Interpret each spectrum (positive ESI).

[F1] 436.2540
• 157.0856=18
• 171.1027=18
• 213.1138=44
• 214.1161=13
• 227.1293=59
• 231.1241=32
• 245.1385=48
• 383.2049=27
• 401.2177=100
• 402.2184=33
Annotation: Ion formula C20H38NO9+; adduct and structure open. Class: Glycerolipids. Confidence 0.99. Retention 4.2 min.

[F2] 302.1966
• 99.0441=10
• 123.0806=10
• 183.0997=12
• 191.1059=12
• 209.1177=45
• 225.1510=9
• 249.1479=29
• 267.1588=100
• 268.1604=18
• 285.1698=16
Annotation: Ion C15H28NO5+, likely [M+NH4]+ of C15H24O5; structure open. Confidence 0.94. Retention 3.1 min.

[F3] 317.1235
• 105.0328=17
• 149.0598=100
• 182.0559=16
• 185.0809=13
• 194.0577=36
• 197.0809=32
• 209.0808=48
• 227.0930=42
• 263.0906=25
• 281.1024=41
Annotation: Ion formula C14H21O8+; adduct and structure open. May be an in-source fragment. Confidence 0.98. Retention 2.3 min.

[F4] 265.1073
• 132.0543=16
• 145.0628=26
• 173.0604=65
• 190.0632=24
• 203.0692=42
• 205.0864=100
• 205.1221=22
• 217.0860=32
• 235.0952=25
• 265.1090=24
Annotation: Ion formula C14H17O5+; adduct and structure open. Confidence 0.96. Retention 3.7 min.

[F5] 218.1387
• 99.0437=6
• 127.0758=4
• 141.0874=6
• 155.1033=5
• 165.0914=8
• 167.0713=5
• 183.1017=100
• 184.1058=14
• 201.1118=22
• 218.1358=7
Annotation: Ion C10H20NO4+, likely [M+NH4]+ of C10H16O4; structure open. Confidence 0.95. Retention 2.0 min.
Chance of each structure for C10H16O4 [M+NH4]+: 0.32 6,9-dioxo-decanoic acid, CC(=O)CCC(=O)CCCCC(=O)O; 0.05 2-[1-(carboxymethyl)cyclohexyl]acetic acid, O=C(O)CC1(CC(=O)O)CCCCC1; 0.63 none of these

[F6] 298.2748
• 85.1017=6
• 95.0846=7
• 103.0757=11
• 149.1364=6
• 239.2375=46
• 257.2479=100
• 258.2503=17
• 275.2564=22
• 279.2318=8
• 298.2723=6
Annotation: Ion formula C18H36NO2+; adduct and structure open. Confidence 0.95. Retention 7.7 min.

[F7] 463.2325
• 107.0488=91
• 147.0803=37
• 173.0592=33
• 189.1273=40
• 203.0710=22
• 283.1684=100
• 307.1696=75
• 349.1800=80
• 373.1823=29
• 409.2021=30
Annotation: Ion C25H35O8+, likely [M+H]+ of C25H34O8; structure open. Confidence 0.96. Retention 3.7 min.
Chance of each structure for C25H34O8 [M+H]+: 0.10 OCC1OC(OC(CCCCc2ccc(O)cc2)CCc2ccc(O)cc2)C(O)C(O)C1O; 0.90 none of these

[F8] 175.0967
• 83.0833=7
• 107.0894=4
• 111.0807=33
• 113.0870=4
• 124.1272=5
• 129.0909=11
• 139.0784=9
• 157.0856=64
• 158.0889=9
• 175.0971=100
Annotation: Ion C8H15O4+, likely [M+H]+ of C8H14O4; structure open. Confidence 0.91. Retention 2.6 min.
Chance of each structure for C8H14O4 [M+H]+: 0.28 Suberic acid, O=C(O)CCCCCCC(=O)O; 0.72 none of these

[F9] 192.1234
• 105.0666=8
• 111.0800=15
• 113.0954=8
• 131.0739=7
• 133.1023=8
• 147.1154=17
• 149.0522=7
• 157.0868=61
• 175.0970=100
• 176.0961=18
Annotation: Ion formula C8H18NO4+; adduct and structure open. Confidence 0.99. Retention 2.7 min.

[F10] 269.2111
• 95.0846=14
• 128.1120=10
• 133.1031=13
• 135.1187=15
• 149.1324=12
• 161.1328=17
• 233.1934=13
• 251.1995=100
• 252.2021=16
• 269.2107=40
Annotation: Ion formula C16H29O3+; adduct and structure open. Confidence 0.92. Retention 4.7 min.
Chance of each structure for C16H28O3 [M+H]+: 0.29 2-heptyl-6-hydroxy-2,3,6,7,8,9-hexahydrooxecin-10-one, CCCCCCCC1CC=CC(O)CCCC(=O)O1; 0.04 4-hydroxy-2-undecyl-2,3-dihydropyran-6-one, CCCCCCCCCCCC1CC(O)=CC(=O)O1; 0.67 none of these

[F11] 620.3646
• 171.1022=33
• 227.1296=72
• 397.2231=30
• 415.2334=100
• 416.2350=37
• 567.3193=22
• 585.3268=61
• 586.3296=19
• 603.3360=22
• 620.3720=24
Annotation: Ion formula C30H54NO12+; adduct and structure open. Confidence 0.97. Retention 5.4 min.

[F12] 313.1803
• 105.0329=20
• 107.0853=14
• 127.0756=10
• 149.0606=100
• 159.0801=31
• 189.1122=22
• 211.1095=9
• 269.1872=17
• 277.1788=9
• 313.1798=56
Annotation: Ion formula C20H25O3+; adduct and structure open. Confidence 0.97. Retention 4.4 min.
Chance of each structure for C20H24O3 [M+H]+: 0.25 Estrone acetate, CC(=O)Oc1ccc2c(c1)CCC1C2CCC2(C)C(=O)CCC12; 0.04 CC12CCC3c4ccc(CC(=O)O)cc4CCC3C1CCC2=O; 0.71 none of these

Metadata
Source: Homo sapiens
Instrument: maXis
Preparation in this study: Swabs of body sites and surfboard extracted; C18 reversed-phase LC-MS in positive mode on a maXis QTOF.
Sample: method: C18 reversed phase, positive mode, maXis; material: surfboard surface swab
Title: Surferbiome Ireland
